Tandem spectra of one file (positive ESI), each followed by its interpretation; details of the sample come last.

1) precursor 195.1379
93.0699 17 C7H9+
95.0856 35 C7H11+
107.0855 18 C8H11+
109.1013 100 C8H13+
111.0805 49 C7H11O+
125.0962 32 C8H13O+
139.0754 30 C8H11O2+
149.1326 59 C11H17+
167.1432 41 C11H19O+
195.1381 30 precursor
Annotation?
Likely formula C12H18O2 ([M+H]+, ion C12H19O2+). Retention 9.3 min.

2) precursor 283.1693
81.0701 13 C6H9+
95.0855 15 C7H11+
109.1012 17 C8H13+
137.0962 72 C9H13O+
145.0649 100 C10H9O+
222.1041 24 C16H14O+•
237.1276 69 C17H17O+
265.1224 19
265.2164 24
283.1688 43 precursor
Annotation?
The ion is C19H23O2+. Retention 9.7 min.

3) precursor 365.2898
85.1013 25 C6H13+
89.0598 100 C4H9O2+
107.0705 4 C4H11O3+
133.0860 48 C6H13O3+
177.1125 7 C8H17O4+
239.1492 9 C10H23O6+
Annotation?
Likely formula C19H40O6 ([M+H]+, ion C19H41O6+). Retention 10.1 min.
Candidates for C19H40O6 [M+H]+, with the chance of each: 3,6,9,12,15-Pentaoxatetracosan-1-ol, CCCCCCCCCOCCOCCOCCOCCOCCO, p=44% | CCCCCC(C)CCOCCOCCOCCOCCOCCO, p=6% | CCCCCCC(C)COCCOCCOCCOCCOCCO, p=4% | CC(C)CCCCCCOCCOCCOCCOCCOCCO, p=4% | CCC(C)CCCCCOCCOCCOCCOCCOCCO, p=3% | other, p=39%

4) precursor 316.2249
81.0699 8 C6H9+
95.0490 7 C6H7O+
187.1118 21
188.1152 37
230.1991 7
249.1852 26 C16H25O2+
267.1957 42
270.1946 8 C17H27NaO+•
298.3104 7
316.2256 100 precursor
Annotation?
The ion is C18H31NNaO2+. Another ion of the same compound would help confirm this. Retention 10.2 min.

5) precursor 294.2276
85.1012 8 C6H13+
87.0442 95 C4H7O2+
89.0598 22 C4H9O2+
107.0858 7 C8H11+
115.1118 100 C7H15O+
117.0911 32 C6H13O2+
151.0967 19 C6H15O4+
173.1537 75 C10H21O2+
249.2062 10 C13H29O4+
277.2021 9 C14H29O5+
Best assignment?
Likely formula C14H28O5 ([M+NH4]+, ion C14H32NO5+). Retention 9.8 min.

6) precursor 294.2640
85.1013 22 C6H13+
89.0597 100
107.0702 7 C4H11O3+
133.0859 28
151.0965 63 C6H15O4+
277.2375 24 C15H33O4+
Which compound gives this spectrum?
Likely formula C15H32O4 ([M+NH4]+, ion C15H36NO4+). Retention 10.0 min.
Candidates for C15H32O4 [M+NH4]+, with the chance of each: 2-[2-(2-nonoxyethoxy)ethoxy]ethanol, CCCCCCCCCOCCOCCOCCO, p=45% | 2-[2-[2-(7-methyloctoxy)ethoxy]ethoxy]ethanol, CC(C)CCCCCCOCCOCCOCCO, p=4% | other, p=51%

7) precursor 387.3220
115.0867 100 C5H11N2O+
116.0706 8 C5H10NO2+
295.2280 8 C18H31O3+
331.1295 5
351.3011 10 C21H39N2O2+
369.3106 11 C21H41N2O3+
387.3204 6 precursor
Which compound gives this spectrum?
Likely formula C21H42N2O4 ([M+H]+, ion C21H43N2O4+). Retention 9.5 min.
Candidates for C21H42N2O4 [M+H]+, with the chance of each: 3-hydroxyhexadecanoyl ornithine, CCCCCCCCCCCCCC(O)CC(=O)NC(CCCN)C(=O)O, p=30% | other, p=70%

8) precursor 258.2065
76.0396 100 C2H6NO2+
81.0701 7 C6H9+
83.0857 6 C6H11+
85.1013 13 C6H13+
95.0856 23 C7H11+
109.1013 14 C8H13+
183.1745 12 C12H23O+
What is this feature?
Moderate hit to N-Lauroylglycine, CCCCCCCCCCCC(=O)NCC(=O)O; C14H27NO3 as [M+H]+. The formula is firmer than the structure. The spectrum does not place double bonds or branches. Retention 9.9 min.

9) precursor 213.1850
81.0701 53 C6H9+
83.0857 15 C6H11+
93.0700 18 C7H9+
95.0856 85 C7H11+
107.0856 21 C8H11+
109.1012 16 C8H13+
121.1012 28
135.1168 25 C10H15+
177.1638 18 C13H21+
213.1850 100 precursor
Identity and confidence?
Likely formula C13H24O2 ([M+H]+, ion C13H25O2+). Retention 9.5 min.

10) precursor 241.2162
81.0701 25 C6H9+
83.0857 13 C6H11+
95.0856 23 C7H11+
97.1012 9 C7H13+
107.0856 9 C8H11+
109.1013 28 C8H13+
123.1169 19 C9H15+
135.1169 13
149.1326 10
241.2164 100 precursor
What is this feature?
The ion is C15H29O2+. Retention 10.3 min.

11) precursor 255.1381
91.0542 6 C7H7+
105.0336 27 C7H5O+
159.0802 6 C11H11O+
181.0646 6 C13H9O+
195.1381 7
209.1328 11 C16H17+
222.1041 10 C16H14O+•
227.1428 6 C16H19O+
237.1284 8 C17H17O+
255.1382 100 precursor
Annotation?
The ion is C17H19O2+. Retention 10.0 min.

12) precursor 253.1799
95.0492 4 C6H7O+
97.0285 10 C5H5O2+
123.0441 10 C7H7O2+
141.0547 52 C7H9O3+
179.1068 20 C11H15O2+
197.1173 100 C11H17O3+
253.1801 14 precursor
Best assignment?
Likely formula C15H24O3 ([M+H]+, ion C15H25O3+). Retention 9.9 min.
Candidates for C15H24O3 [M+H]+, with the chance of each: 5,7-ditert-butyl-8-oxabicyclo[3.2.1]octane-3,6-dione, CC(C)(C)C1C(=O)C2(C(C)(C)C)CC(=O)CC1O2, p=9% | CC(C)(C)CC(=O)C=CC=CC(=O)OC(C)(C)C (in silico), p=4% | other, p=87%

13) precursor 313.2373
81.0701 39 C6H9+
85.1013 76 C6H13+
93.0700 34 C7H9+
95.0856 81 C7H11+
113.0962 100 C7H13O+
121.1012 54 C9H13+
139.1116 32 C9H15O+
165.1272 37 C11H17O+
277.2162 53 C18H29O2+
295.2267 73 C18H31O3+
Identity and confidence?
The ion is C18H33O4+. Retention 9.1 min.

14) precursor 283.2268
81.0700 24 C6H9+
95.0856 30 C7H11+
97.0649 17 C6H9O+
109.1013 19 C8H13+
121.1013 31 C9H13+
135.1169 20 C10H15+
147.1169 18 C11H15+
229.1953 16 C17H25+
247.2059 21 C17H27O+
265.2165 100 C17H29O2+
What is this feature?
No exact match. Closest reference: FA 18:2;O ([M+H]+ 297.2424), shifted by -14.0157 (-CH2). Formula C17H30O3, [M+H]+. Suggests one CH2 fewer (demethylated form or lower homolog). The scaffold is a hypothesis. Retention 10.3 min.

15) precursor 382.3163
85.1013 21 C6H13+
89.0598 100 C4H9O2+
133.0859 51 C6H13O3+
151.0966 4 C6H15O4+
177.1122 9 C8H17O4+
215.2007 7
239.1490 18 C10H23O6+
365.2900 25 C19H41O6+
Annotation?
Likely formula C19H40O6 ([M+NH4]+, ion C19H44NO6+). Retention 10.0 min.
Candidates for C19H40O6 [M+NH4]+, with the chance of each: 3,6,9,12,15-Pentaoxatetracosan-1-ol, CCCCCCCCCOCCOCCOCCOCCOCCO, p=30% | CC(C)CCCCCCOCCOCCOCCOCCOCCO, p=5% | CCCCCC(C)CCOCCOCCOCCOCCOCCO, p=3% | other, p=62%

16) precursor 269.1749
109.1013 21 C8H13+
135.0804 13 C9H11O+
137.0961 10 C9H13O+
139.0754 15 C8H11O2+
149.1326 15 C11H17+
151.1482 13 C11H19+
167.1431 11 C11H19O+
193.1588 9 C13H21O+
195.1381 100 C12H19O2+
269.1752 13 precursor
Identity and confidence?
Likely formula C15H24O4 ([M+H]+, ion C15H25O4+). Retention 9.8 min.

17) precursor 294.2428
81.0702 10 C6H9+
93.0700 8 C7H9+
95.0491 9 C6H7O+
99.0807 6 C6H11O+
133.1013 5 C10H13+
147.1171 6 C11H15+
151.1118 25 C10H15O+
221.1539 8 C14H21O2+
277.2164 100 C18H29O2+
294.2433 12 precursor
Identity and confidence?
The ion is C18H32NO2+. Retention 9.5 min.

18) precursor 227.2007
81.0701 25 C6H9+
83.0857 14 C6H11+
93.0699 13 C7H9+
95.0855 51 C7H11+
107.0855 13 C8H11+
109.1012 47 C8H13+
121.1012 14 C9H13+
135.1168 22
149.1326 11 C11H17+
227.2007 100 precursor
Which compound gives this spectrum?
Likely formula C14H26O2 ([M+H]+, ion C14H27O2+). Retention 10.0 min.

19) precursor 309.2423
81.0701 23 C6H9+
93.0700 22 C7H9+
95.0855 24 C7H11+
107.0855 22 C8H11+
109.1012 20 C8H13+
133.0649 20 C9H9O+
165.1275 21 C11H17O+
277.2166 100 C18H29O2+
291.1388 21
309.2468 49
Which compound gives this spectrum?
The ion is C19H33O3+. Likely class: Fatty Acyls. Retention 9.6 min.

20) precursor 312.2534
81.0701 6 C6H9+
93.0699 5 C7H9+
95.0492 5 C6H7O+
95.0855 6 C7H11+
99.0804 7 C6H11O+
151.1118 13 C10H15O+
221.1538 6
277.2164 100 C18H29O2+
294.2430 30 C18H32NO2+
295.2270 51 C18H31O3+
Best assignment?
The ion is C18H34NO3+. Retention 9.5 min.

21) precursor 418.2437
83.0492 5 C5H7O+
101.0598 10 C5H9O2+
111.0441 29 C6H7O2+
129.0547 23 C6H9O3+
147.0654 8 C6H11O4+
183.1018 9 C10H15O3+
201.1122 72 C10H17O4+
255.1593 7 C14H23O4+
273.1696 8 C14H25O5+
401.2173 100 C20H33O8+
Annotation?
The ion is C20H36NO8+. Retention 9.7 min.

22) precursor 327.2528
81.0700 42 C6H9+
85.1013 76 C6H13+
95.0856 55 C7H11+
113.0961 81 C7H13O+
121.1012 82 C9H13+
139.1118 74 C9H15O+
183.1380 47 C11H19O2+
277.2165 100 C18H29O2+
295.2273 52 C18H31O3+
309.2426 51 C19H33O3+
Best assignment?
Likely formula C19H34O4 ([M+H]+, ion C19H35O4+). Likely class: Fatty Acyls. Retention 9.6 min.

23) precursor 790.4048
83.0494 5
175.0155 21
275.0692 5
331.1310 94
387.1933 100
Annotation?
No confident match or formula. Retention 9.6 min.

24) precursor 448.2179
87.0442 13 C4H7O2+
155.0704 100 C8H11O3+
173.0808 8 C8H13O4+
241.1067 10 C12H17O5+
259.1170 8 C12H19O6+
345.1549 4 C16H25O8+
413.2327 4
Which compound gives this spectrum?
Likely formula C20H30O10 ([M+NH4]+, ion C20H34NO10+). Retention 9.7 min.
Candidates for C20H30O10 [M+NH4]+, with the chance of each: CC1CC(=O)OC(C)CC(=O)OC(C)CC(=O)OC(C)CC(=O)OC(C)CC(=O)O1, p=44% | other, p=56%

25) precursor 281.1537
175.0755 100 C11H11O2+
235.1120 6 C17H15O+
248.1197 4
263.1433 92 C19H19O+
281.1538 48 precursor
Best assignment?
Likely formula C19H20O2 ([M+H]+, ion C19H21O2+). Retention 10.3 min.

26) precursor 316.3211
85.1013 2 C6H13+
88.0758 13
106.0863 24
255.2310 1
298.3104 1 C19H40NO+
316.3213 100 precursor
What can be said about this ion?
The ion is C19H42NO2+. Retention 9.9 min.

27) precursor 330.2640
99.0805 6 C6H11O+
141.1274 14 C9H17O+
163.1118 4 C11H15O+
169.1224 9 C10H17O2+
277.2163 27 C18H29O2+
295.2270 100 C18H31O3+
Best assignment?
The ion is C18H36NO4+. Retention 9.9 min.

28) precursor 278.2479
81.0700 100 C6H9+
93.0699 39 C7H9+
95.0855 100 C7H11+
107.0855 34 C8H11+
109.1012 43 C8H13+
121.1012 41 C9H13+
135.1168 33 C10H15+
243.2108 62 C18H27+
261.2214 75 C18H29O+
278.2479 36 precursor
Identity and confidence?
The ion is C18H32NO+. Retention 10.3 min.

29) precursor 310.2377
95.0856 53 C7H11+
99.0805 26 C6H11O+
137.0961 31 C9H13O+
151.1119 88 C10H15O+
155.1068 40 C9H15O2+
159.1172 26 C12H15+
177.1274 60 C12H17O+
275.2007 100 C18H27O2+
292.2273 78 C18H30NO2+
293.2110 28 C18H29O3+
Best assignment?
The ion is C18H32NO3+. Retention 9.2 min.

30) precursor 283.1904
91.0543 9 C7H7+
93.0697 12 C7H9+
95.0856 10 C7H11+
109.0651 12 C7H9O+
121.0648 52 C8H9O+
145.1016 11 C11H13+
149.0962 100 C10H13O+
211.1483 21 C16H19+
247.1696 37 C16H23O2+
265.1802 17 C16H25O3+
Which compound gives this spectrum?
The ion is C16H27O4+. Retention 9.4 min.

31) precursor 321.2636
85.1013 22 C6H13+
89.0598 100
107.0703 7 C4H11O3+
133.0860 34
151.0966 5 C6H15O4+
177.1123 6
195.1228 17 C8H19O5+
321.2624 8 precursor
What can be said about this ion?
The ion is C17H37O5+. Likely class: Organooxygen compounds. Retention 10.0 min.

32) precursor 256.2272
81.0701 73 C6H9+
83.0857 53 C6H11+
95.0856 100 C7H11+
97.1012 66 C7H13+
109.1013 55 C8H13+
121.1012 37 C9H13+
202.1673 50
203.1797 51 C15H23+
221.1907 33 C15H25O+
238.1886 83
Which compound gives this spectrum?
The ion is C15H30NO2+. Retention 9.7 min.

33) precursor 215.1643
79.0544 10 C6H7+
81.0701 83 C6H9+
83.0857 32 C6H11+
95.0856 78 C7H11+
97.1013 22 C7H13+
105.0698 18 C8H9+
107.0855 26 C8H11+
137.1326 72 C10H17+
147.1169 50 C11H15+
201.1486 100 C11H21O3+
Which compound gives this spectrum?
Likely formula C12H22O3 ([M+H]+, ion C12H23O3+). Retention 9.4 min.

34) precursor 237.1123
95.0856 19 C7H11+
107.0856 25 C8H11+
111.0444 27 C6H7O2+
121.1014 31 C9H13+
135.1169 20 C10H15+
153.0549 24 C8H9O3+
195.1146 40
209.1173 100 C12H17O3+
219.1743 31
237.1122 19 precursor
What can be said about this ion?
The ion is C13H17O4+. Retention 9.3 min.

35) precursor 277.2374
85.1013 23 C6H13+
89.0598 100
107.0703 6 C4H11O3+
133.0859 16
151.0966 23 C6H15O4+
Annotation?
The ion is C15H33O4+. Retention 10.0 min.

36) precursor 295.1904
85.0286 86 C4H5O2+
101.0234 37 C4H5O3+
133.1012 14 C10H13+
139.1118 24 C9H15O+
175.1119 36 C12H15O+
193.1224 32 C12H17O2+
203.1067 14
221.1174 100 C13H17O3+
239.1280 20 C13H19O4+
295.1906 21 precursor
What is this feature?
Likely formula C17H26O4 ([M+H]+, ion C17H27O4+). Retention 9.6 min.

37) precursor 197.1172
95.0492 9 C6H7O+
95.0856 13 C7H11+
97.0285 20 C5H5O2+
99.0441 11 C5H7O2+
123.0441 17 C7H7O2+
141.0547 47 C7H9O3+
141.0911 100 C8H13O2+
151.1118 12 C10H15O+
179.1067 30 C11H15O2+
197.1172 29 precursor
What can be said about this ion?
The ion is C11H17O3+. Retention 9.9 min.

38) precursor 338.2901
85.1013 19 C6H13+
89.0597 100
107.0703 7 C4H11O3+
133.0859 40
151.0965 6 C6H15O4+
177.1122 9
195.1227 33 C8H19O5+
215.2007 5
321.2638 37 C17H37O5+
Best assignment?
Likely formula C17H36O5 ([M+NH4]+, ion C17H40NO5+). Retention 10.0 min.
Candidates for C17H36O5 [M+NH4]+, with the chance of each: 2-[2-[2-(2-nonoxyethoxy)ethoxy]ethoxy]ethanol, CCCCCCCCCOCCOCCOCCOCCO, p=34% | 2-[2-[2-[2-(7-methyloctoxy)ethoxy]ethoxy]ethoxy]ethanol, CC(C)CCCCCCOCCOCCOCCOCCO, p=6% | other, p=60%

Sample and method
Source given for the study: environmental samples
Instrument: Q Exactive
Sample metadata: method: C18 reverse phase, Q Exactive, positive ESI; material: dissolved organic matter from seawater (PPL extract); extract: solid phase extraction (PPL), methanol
Project: Lab ETNP 2017 and 2018
MassIVE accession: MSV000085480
